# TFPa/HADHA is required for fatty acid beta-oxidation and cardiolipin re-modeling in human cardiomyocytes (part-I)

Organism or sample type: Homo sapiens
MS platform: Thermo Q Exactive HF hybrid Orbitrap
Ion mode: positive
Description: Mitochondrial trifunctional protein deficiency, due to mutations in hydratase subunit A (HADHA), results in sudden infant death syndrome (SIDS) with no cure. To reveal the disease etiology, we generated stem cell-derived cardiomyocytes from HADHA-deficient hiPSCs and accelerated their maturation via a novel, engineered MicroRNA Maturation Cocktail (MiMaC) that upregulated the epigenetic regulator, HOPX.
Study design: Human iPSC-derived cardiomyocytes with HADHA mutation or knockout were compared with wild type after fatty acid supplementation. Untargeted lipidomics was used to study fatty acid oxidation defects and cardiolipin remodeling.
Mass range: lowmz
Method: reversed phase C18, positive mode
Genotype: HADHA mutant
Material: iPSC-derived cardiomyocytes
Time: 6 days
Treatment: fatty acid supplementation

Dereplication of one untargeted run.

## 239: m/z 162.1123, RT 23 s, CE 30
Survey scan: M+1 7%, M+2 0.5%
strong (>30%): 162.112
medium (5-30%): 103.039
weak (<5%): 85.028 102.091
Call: Ion formula C7H16NO3+; adduct and structure open.
Peaks: m/z 162.112 C7H16NO3+ (precursor); m/z 103.039 C4H7O3+ (C3H9N lost); m/z 102.091 C5H12NO+ (C2H4O2 lost); m/z 85.028 C4H5O2+ (C3H11NO lost)

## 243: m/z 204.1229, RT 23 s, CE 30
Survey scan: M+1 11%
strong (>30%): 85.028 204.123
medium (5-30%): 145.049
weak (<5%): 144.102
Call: Ion formula C9H18NO4+; adduct and structure open.
Peaks: m/z 204.123 C9H18NO4+ (precursor); m/z 145.049 C6H9O4+ (C3H9N lost); m/z 144.102 C7H14NO2+ (C2H4O2 lost); m/z 85.028 C4H5O2+

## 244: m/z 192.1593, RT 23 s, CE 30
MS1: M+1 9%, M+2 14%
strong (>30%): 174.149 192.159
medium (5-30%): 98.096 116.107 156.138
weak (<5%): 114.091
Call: C9H21NO3, seen as [M+H]+. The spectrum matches Triisopropanolamine, CC(O)CN(CC(C)O)CC(C)O (MSI level 2).
Peaks: m/z 192.159 C9H22NO3+ (precursor); m/z 174.149 C9H20NO2+ (H2O lost); m/z 156.138 C9H18NO+ (2 H2O lost); m/z 116.107 C6H14NO+ (C3H8O2 lost); m/z 114.091 C6H12NO+ (C3H10O2 lost); m/z 98.096 C6H12N+ (C3H10O3 lost)

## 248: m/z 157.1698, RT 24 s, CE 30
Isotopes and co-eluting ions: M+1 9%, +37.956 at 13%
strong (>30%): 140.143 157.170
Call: C9H21N2+; most likely C9H20N2 as [M+H]+. No structure assigned.
Peaks: m/z 157.170 C9H21N2+ (precursor); m/z 140.143 C9H18N+ (NH3 lost)
Chance of each structure for C9H20N2 [M+H]+: 4-Amino-2,2,6,6-tetramethylpyridine, CC1(C)CC(N)CC(C)(C)N1 0.16; other 0.84

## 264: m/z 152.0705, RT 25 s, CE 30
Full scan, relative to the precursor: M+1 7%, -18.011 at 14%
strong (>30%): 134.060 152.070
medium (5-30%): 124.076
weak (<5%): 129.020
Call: Ion formula C8H10NO2+; adduct and structure open.
Peaks: m/z 152.070 C8H10NO2+ (precursor); m/z 134.060 C8H8NO+ (H2O lost); m/z 124.076 C7H10NO+ (CO lost)

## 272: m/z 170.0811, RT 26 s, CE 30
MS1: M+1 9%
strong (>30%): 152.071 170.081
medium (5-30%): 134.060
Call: pyridoxine, Cc1ncc(CO)c(CO)c1O; C8H11NO3, [M+H]+. No standard was run.
Peaks: m/z 170.081 C8H12NO3+ (precursor); m/z 152.071 C8H10NO2+ (H2O lost); m/z 134.060 C8H8NO+ (2 H2O lost)
Chance of each structure for C8H11NO3 [M+H]+: pyridoxine, Cc1ncc(CO)c(CO)c1O 0.91; other 0.09

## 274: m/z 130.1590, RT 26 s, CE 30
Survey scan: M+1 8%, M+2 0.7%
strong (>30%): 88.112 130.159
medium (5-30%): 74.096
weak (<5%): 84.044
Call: Ion formula C8H20N+; adduct and structure open.
Peaks: m/z 130.159 C8H20N+ (precursor); m/z 88.112 C5H14N+ (C3H6 lost); m/z 74.096 C4H12N+ (C4H8 lost)

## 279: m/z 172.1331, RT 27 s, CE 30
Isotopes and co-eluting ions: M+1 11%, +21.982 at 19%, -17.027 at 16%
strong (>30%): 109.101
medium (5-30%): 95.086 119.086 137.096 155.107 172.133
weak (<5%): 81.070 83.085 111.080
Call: C9H18NO2+; most likely C9H14O2 as [M+NH4]+. No structure assigned.
Peaks: m/z 172.133 C9H18NO2+ (precursor); m/z 155.107 C9H15O2+ (NH3 lost); m/z 137.096 C9H13O+ (H2O + NH3 lost); m/z 119.086 C9H11+ (2 H2O + NH3 lost); m/z 109.101 C8H13+ (CH5NO2 lost); m/z 95.086 C7H11+ (C2H7NO2 lost); m/z 83.085 C6H11+ (C3H7NO2 lost)

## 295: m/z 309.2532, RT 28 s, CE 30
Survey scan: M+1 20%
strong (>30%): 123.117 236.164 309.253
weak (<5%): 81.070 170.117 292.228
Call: Ion formula C18H33N2O2+; adduct and structure open.
Peaks: m/z 309.253 C18H33N2O2+ (precursor); m/z 236.164 C14H22NO2+ (C4H11N lost); m/z 170.117 C9H16NO2+; m/z 123.117 C9H15+; m/z 81.070 C6H9+

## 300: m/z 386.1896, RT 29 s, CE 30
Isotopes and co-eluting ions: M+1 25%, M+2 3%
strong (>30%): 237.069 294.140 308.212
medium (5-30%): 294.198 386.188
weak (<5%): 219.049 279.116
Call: Level 4: C21H27N3O2S | [M+H]+.
Peaks: m/z 386.188 C21H28N3O2S+ (precursor); m/z 308.212 C20H26N3+ (CH2O2S lost); m/z 294.140 C15H22N2O2S+•; m/z 279.116 C14H19N2O2S+; m/z 237.069 C11H13N2O2S+

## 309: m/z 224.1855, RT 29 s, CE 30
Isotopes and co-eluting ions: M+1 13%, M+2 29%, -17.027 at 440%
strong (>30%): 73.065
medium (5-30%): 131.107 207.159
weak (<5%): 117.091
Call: C10H26NO4+; most likely C10H22O4 as [M+NH4]+. No structure assigned.
Peaks: m/z 207.159 C10H23O4+ (NH3 lost); m/z 131.107 C7H15O2+ (C3H11NO2 lost); m/z 117.091 C6H13O2+; m/z 73.065 C4H9O+
Chance of each structure for C10H22O4 [M+NH4]+: COCC(C)OCC(C)OCC(C)O 0.25; other 0.75

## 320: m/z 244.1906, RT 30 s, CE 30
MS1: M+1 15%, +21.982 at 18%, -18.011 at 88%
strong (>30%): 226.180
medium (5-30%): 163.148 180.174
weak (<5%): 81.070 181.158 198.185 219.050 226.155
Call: C13H26NO3+; most likely C13H25NO3 as [M+H]+. No structure assigned.
Peaks: m/z 226.180 C13H24NO2+ (H2O lost); m/z 180.174 C12H22N+ (CH2O2 + H2O lost); m/z 163.148 C12H19+ (CH7NO3 lost); m/z 81.070 C6H9+
Chance of each structure for C13H25NO3 [M+H]+: 13-amino-13-oxotridecanoic acid, NC(=O)CCCCCCCCCCCC(=O)O (in silico) 0.21; other 0.79

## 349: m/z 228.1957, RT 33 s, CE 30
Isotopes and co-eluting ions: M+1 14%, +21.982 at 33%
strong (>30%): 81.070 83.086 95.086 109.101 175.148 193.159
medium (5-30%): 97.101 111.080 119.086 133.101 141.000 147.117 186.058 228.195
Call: Ion formula C13H26NO2+; adduct and structure open. Likely class: Fatty Acyls.
Peaks: m/z 228.195 C13H26NO2+ (precursor); m/z 193.159 C13H21O+ (H2O + NH3 lost); m/z 175.148 C13H19+ (2 H2O + NH3 lost); m/z 147.117 C11H15+ (C2H11NO2 lost); m/z 133.101 C10H13+ (C3H13NO2 lost); m/z 119.086 C9H11+; m/z 111.080 C7H11O+; m/z 109.101 C8H13+; m/z 97.101 C7H13+; m/z 95.086 C7H11+; m/z 83.086 C6H11+; m/z 81.070 C6H9+

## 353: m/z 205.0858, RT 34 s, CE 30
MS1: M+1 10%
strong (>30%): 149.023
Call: Ion formula C12H13O3+; adduct and structure open.
Peaks: m/z 149.023 C8H5O3+ (C4H8 lost)
Chance of each structure for C12H14O4 [M+H-H2O]+: Diethyl phthalate, CCOC(=O)c1ccccc1C(=O)OCC 0.30; other 0.70

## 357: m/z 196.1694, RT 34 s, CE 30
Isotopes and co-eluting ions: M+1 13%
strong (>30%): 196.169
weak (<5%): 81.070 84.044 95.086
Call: Ion formula C12H22NO+; adduct and structure open.
Peaks: m/z 196.169 C12H22NO+ (precursor); m/z 95.086 C7H11+; m/z 84.044 C4H6NO+; m/z 81.070 C6H9+

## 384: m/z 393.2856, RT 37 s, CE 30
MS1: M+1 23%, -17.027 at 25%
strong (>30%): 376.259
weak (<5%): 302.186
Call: Best ion formula, uncertain: C21H37N4O3+.
Peaks: m/z 376.259 C21H34N3O3+ (NH3 lost)
Chance of each structure for C21H33N3O3 [M+NH4]+: CC(C)(C)C(=O)Nc1cc(NC(=O)C(C)(C)C)cc(NC(=O)C(C)(C)C)c1 0.50; other 0.50

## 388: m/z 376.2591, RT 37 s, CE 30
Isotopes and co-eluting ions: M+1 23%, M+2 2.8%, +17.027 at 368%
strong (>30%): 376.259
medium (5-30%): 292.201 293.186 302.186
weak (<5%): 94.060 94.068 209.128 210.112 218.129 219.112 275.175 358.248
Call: Ion formula C21H34N3O3+; adduct and structure open.
Peaks: m/z 376.259 C21H34N3O3+ (precursor); m/z 358.248 C21H32N3O2+ (H2O lost); m/z 302.186 C17H24N3O2+ (C4H10O lost); m/z 293.186 C16H25N2O3+ (C5H9N lost); m/z 292.201 C16H26N3O2+ (C5H8O lost); m/z 275.175 C16H23N2O2+; m/z 219.112 C12H15N2O2+; m/z 218.129 C12H16N3O+; m/z 210.112 C11H16NO3+; m/z 209.128 C11H17N2O2+

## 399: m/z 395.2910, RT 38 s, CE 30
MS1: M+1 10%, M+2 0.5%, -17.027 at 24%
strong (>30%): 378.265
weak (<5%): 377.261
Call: Best formula C22H38N2O4 as [M+H]+; not identified further.
Peaks: m/z 378.265 C22H36NO4+ (NH3 lost)

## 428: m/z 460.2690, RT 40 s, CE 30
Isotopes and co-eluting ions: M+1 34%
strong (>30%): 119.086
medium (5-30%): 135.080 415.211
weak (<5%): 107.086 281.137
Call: Formula only (level 4): ion C26H38NO6+; adduct uncertain.
Peaks: m/z 415.211 C24H31O6+ (C2H7N lost); m/z 281.137 C15H21O5+; m/z 135.080 C9H11O+; m/z 119.086 C9H11+

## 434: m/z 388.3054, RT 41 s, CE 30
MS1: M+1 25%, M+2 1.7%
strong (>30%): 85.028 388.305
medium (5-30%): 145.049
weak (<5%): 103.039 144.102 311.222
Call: CAR 14:0;O, C21H41NO5, [M+H]+; acylcarnitine by its class-specific fragments.
Peaks: m/z 388.305 C21H42NO5+ (precursor); m/z 145.049 C6H9O4+; m/z 144.102 C7H14NO2+; m/z 103.039 C4H7O3+; m/z 85.028 C4H5O2+

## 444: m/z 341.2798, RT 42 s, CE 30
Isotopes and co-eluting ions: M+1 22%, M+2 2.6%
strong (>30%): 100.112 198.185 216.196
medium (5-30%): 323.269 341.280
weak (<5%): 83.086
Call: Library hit: CUDA (internal standard); C19H36N2O3; [M+H]+; O=C(O)CCCCCCCCCCCN=C(O)NC1CCCCC1. Branching and double-bond position are not determined by this spectrum.
Peaks: m/z 341.280 C19H37N2O3+ (precursor); m/z 323.269 C19H35N2O2+ (H2O lost); m/z 216.196 C12H26NO2+; m/z 198.185 C12H24NO+; m/z 100.112 C6H14N+; m/z 83.086 C6H11+

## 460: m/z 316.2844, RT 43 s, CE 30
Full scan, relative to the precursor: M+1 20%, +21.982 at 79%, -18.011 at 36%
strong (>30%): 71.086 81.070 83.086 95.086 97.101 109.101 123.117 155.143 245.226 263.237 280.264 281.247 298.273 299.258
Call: Ion formula C18H38NO3+; adduct and structure open. Likely class: Fatty Acyls.
Peaks: m/z 299.258 C18H35O3+ (NH3 lost); m/z 298.273 C18H36NO2+ (H2O lost); m/z 281.247 C18H33O2+ (H2O + NH3 lost); m/z 280.264 C18H34NO+ (2 H2O lost); m/z 263.237 C18H31O+ (2 H2O + NH3 lost); m/z 245.226 C18H29+ (H9NO3 lost); m/z 155.143 C10H19O+; m/z 123.117 C9H15+; m/z 109.101 C8H13+; m/z 97.101 C7H13+; m/z 95.086 C7H11+; m/z 83.086 C6H11+; m/z 81.070 C6H9+; m/z 71.086 C5H11+

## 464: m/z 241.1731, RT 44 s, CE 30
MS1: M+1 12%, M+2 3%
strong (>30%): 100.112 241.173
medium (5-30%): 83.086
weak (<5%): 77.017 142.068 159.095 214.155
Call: Level 2: N,N'-Dicyclohexylthiourea | C13H24N2S | [M+H]+ | S=C(NC1CCCCC1)NC1CCCCC1.
Peaks: m/z 241.173 C13H25N2S+ (precursor); m/z 159.095 C7H15N2S+ (C6H10 lost); m/z 142.068 C7H12NS+ (C6H13N lost); m/z 100.112 C6H14N+; m/z 83.086 C6H11+

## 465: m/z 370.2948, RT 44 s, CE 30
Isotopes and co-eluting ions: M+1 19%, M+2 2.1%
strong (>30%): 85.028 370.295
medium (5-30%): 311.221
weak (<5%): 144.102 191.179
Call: Fragments are those of a acylcarnitine. Mass fits CAR 14:1, C21H39NO4, as [M+H]+.
Peaks: m/z 370.295 C21H40NO4+ (precursor); m/z 311.221 C18H31O4+ (C3H9N lost); m/z 85.028 C4H5O2+

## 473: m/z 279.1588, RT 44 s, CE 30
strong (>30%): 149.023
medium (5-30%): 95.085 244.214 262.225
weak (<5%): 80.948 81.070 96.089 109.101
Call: C16H23O4+; most likely C16H22O4 as [M+H]+. No structure assigned.
Peaks: m/z 149.023 C8H5O3+; m/z 95.085 C7H11+; m/z 81.070 C6H9+
Chance of each structure for C16H22O4 [M+H]+: Dibutyl phthalate, CCCCOC(=O)c1ccccc1C(=O)OCCCC 0.38; Diisobutyl phthalate, CC(C)COC(=O)c1ccccc1C(=O)OCC(C)C 0.03; other 0.59

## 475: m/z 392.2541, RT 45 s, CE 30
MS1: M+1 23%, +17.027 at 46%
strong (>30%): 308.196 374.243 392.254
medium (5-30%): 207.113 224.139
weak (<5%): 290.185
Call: C21H34N3O4+; most likely C21H33N3O4 as [M+H]+. No structure assigned.
Peaks: m/z 392.254 C21H34N3O4+ (precursor); m/z 374.243 C21H32N3O3+ (H2O lost); m/z 308.196 C16H26N3O3+ (C5H8O lost); m/z 224.139 C11H18N3O2+; m/z 207.113 C11H15N2O2+
Chance of each structure for C21H33N3O4 [M+H]+: CC(C)(C)C(=O)Nc1cc(NC(=O)C(C)(C)C)c(O)c(NC(=O)C(C)(C)C)c1 (in silico) 0.04; CC(C)CC(=O)Nc1cc(NC(=O)CC(C)C)c(O)c(NC(=O)CC(C)C)c1 (in silico) 0.04; CCCCC(=O)Nc1cc(NC(=O)CCCC)c(O)c(NC(=O)CCCC)c1 (in silico) 0.03; other 0.89

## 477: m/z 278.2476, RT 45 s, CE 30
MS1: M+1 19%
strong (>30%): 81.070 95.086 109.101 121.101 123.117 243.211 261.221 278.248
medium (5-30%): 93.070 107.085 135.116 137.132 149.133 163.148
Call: Ion formula C18H32NO+; adduct and structure open.
Peaks: m/z 278.248 C18H32NO+ (precursor); m/z 261.221 C18H29O+ (NH3 lost); m/z 243.211 C18H27+ (H2O + NH3 lost); m/z 163.148 C12H19+; m/z 149.133 C11H17+; m/z 137.132 C10H17+; m/z 135.116 C10H15+; m/z 123.117 C9H15+; m/z 121.101 C9H13+; m/z 109.101 C8H13+; m/z 107.085 C8H11+; m/z 95.086 C7H11+; m/z 93.070 C7H9+; m/z 81.070 C6H9+

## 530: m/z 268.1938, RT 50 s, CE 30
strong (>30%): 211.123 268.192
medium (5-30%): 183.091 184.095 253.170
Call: Unassigned.

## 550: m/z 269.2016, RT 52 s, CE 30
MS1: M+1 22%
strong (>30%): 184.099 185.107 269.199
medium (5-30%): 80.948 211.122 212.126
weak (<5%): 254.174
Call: 6PPD, CC(C)CC(C)Nc1ccc(Nc2ccccc2)cc1; C18H24N2, [M+H]+. No standard was run.
Peaks: m/z 269.199 C18H25N2+ (precursor); m/z 211.122 C14H15N2+ (C4H10 lost); m/z 185.107 C12H13N2+ (C6H12 lost); m/z 184.099 C12H12N2+•
Chance of each structure for C18H24N2 [M+H]+: 6PPD, CC(C)CC(C)Nc1ccc(Nc2ccccc2)cc1 0.96; other 0.04

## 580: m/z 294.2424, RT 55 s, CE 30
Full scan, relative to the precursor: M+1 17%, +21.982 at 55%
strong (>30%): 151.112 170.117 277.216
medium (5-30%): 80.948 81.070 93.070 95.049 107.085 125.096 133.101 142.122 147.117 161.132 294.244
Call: Ion formula C18H32NO2+; adduct and structure open.
Peaks: m/z 294.244 C18H32NO2+ (precursor); m/z 277.216 C18H29O2+ (NH3 lost); m/z 170.117 C9H16NO2+; m/z 161.132 C12H17+; m/z 151.112 C10H15O+; m/z 147.117 C11H15+; m/z 142.122 C8H16NO+; m/z 133.101 C10H13+; m/z 125.096 C8H13O+; m/z 107.085 C8H11+; m/z 95.049 C6H7O+; m/z 93.070 C7H9+; m/z 81.070 C6H9+
